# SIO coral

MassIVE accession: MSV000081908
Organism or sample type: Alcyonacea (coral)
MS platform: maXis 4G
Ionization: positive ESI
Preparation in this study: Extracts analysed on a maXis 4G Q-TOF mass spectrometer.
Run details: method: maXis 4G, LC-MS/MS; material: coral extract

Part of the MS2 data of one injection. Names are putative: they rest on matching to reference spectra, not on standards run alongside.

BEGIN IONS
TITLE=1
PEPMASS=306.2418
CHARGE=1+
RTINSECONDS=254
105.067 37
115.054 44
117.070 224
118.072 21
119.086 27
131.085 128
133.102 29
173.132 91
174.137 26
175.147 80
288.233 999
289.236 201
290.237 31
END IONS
Ion formula C19H32NO2+; adduct and structure open. Estimated probability 1.00.
Fragment ions: 288.233: C19H30NO+ (loss of H2O) | 175.147: C13H19+ (loss of C6H13NO2) | 173.132: C13H17+ (loss of C6H15NO2) | 131.085: C10H11+ (loss of C9H21NO2) | 117.070: C9H9+ (loss of C10H23NO2) | 115.054: C9H7+ (loss of C10H25NO2)

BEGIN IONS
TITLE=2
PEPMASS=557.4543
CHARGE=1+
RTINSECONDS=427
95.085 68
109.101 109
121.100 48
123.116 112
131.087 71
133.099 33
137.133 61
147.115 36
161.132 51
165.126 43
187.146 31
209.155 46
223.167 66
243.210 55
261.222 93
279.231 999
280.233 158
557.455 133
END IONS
Ion formula C36H61O4+; adduct and structure open. Likely class: Fatty Acyls. Estimated probability 1.00.
Fragment ions: 557.455: C36H61O4+ (precursor) | 279.231: C18H31O2+ | 243.210: C18H27+ | 165.126: C11H17O+ | 161.132: C12H17+ | 137.133: C10H17+ | 123.116: C9H15+ | 109.101: C8H13+ | 95.085: C7H11+

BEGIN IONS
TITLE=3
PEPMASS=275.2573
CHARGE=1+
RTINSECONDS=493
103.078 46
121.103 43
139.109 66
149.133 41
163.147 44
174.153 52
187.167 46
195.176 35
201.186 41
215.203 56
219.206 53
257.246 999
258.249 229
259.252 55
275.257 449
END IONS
Ion formula C16H35O3+; adduct and structure open. Another ion of the same compound would help confirm this. Estimated probability 0.90.
Fragment ions: 275.257: C16H35O3+ (precursor) | 257.246: C16H33O2+ (loss of H2O) | 149.133: C11H17+ (loss of C5H18O3)

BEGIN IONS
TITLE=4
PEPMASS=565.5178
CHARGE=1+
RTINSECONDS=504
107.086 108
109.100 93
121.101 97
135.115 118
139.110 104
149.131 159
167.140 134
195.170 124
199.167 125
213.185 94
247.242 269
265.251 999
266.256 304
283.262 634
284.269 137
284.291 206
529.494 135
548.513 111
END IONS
Ion formula C36H69O4+; adduct and structure open. Likely class: Fatty Acyls. Estimated probability 1.00.
Fragment ions: 529.494: C36H65O2+ (loss of 2 H2O) | 283.262: C18H35O2+ | 265.251: C18H33O+ | 247.242: C18H31+ | 213.185: C13H25O2+ | 149.131: C11H17+ | 121.101: C9H13+ | 109.100: C8H13+ | 107.086: C8H11+

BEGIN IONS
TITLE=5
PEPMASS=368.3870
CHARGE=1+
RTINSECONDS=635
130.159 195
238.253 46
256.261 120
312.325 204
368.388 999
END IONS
Ion formula C24H50NO+; adduct and structure open. Estimated probability 0.99.
Fragment ions: 368.388: C24H50NO+ (precursor) | 312.325: C20H42NO+ (loss of C4H8) | 238.253: C16H32N+ (loss of C8H18O) | 130.159: C8H20N+

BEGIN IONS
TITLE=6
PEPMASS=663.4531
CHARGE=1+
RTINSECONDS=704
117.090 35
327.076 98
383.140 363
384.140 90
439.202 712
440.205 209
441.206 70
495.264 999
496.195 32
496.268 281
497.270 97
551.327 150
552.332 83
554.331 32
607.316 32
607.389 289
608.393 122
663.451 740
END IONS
Neutral formula C42H63O4P ([M+H]+); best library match Tris(2,4-di-tert-butylphenyl)phosphate, SMILES CC(C)(C)c1ccc(OP(=O)(Oc2ccc(C(C)(C)C)cc2C(C)(C)C)Oc2ccc(C(C)(C)C)cc2C(C)(C)C)c(C(C)(C)C)c1. (Organic phosphoric acids and derivatives).
Fragment ions: 663.451: C42H64O4P+ (precursor) | 607.389: C38H56O4P+ (loss of C4H8) | 551.327: C34H48O4P+ (loss of C8H16) | 495.264: C30H40O4P+ (loss of C12H24) | 439.202: C26H32O4P+ | 383.140: C22H24O4P+ | 327.076: C18H16O4P+
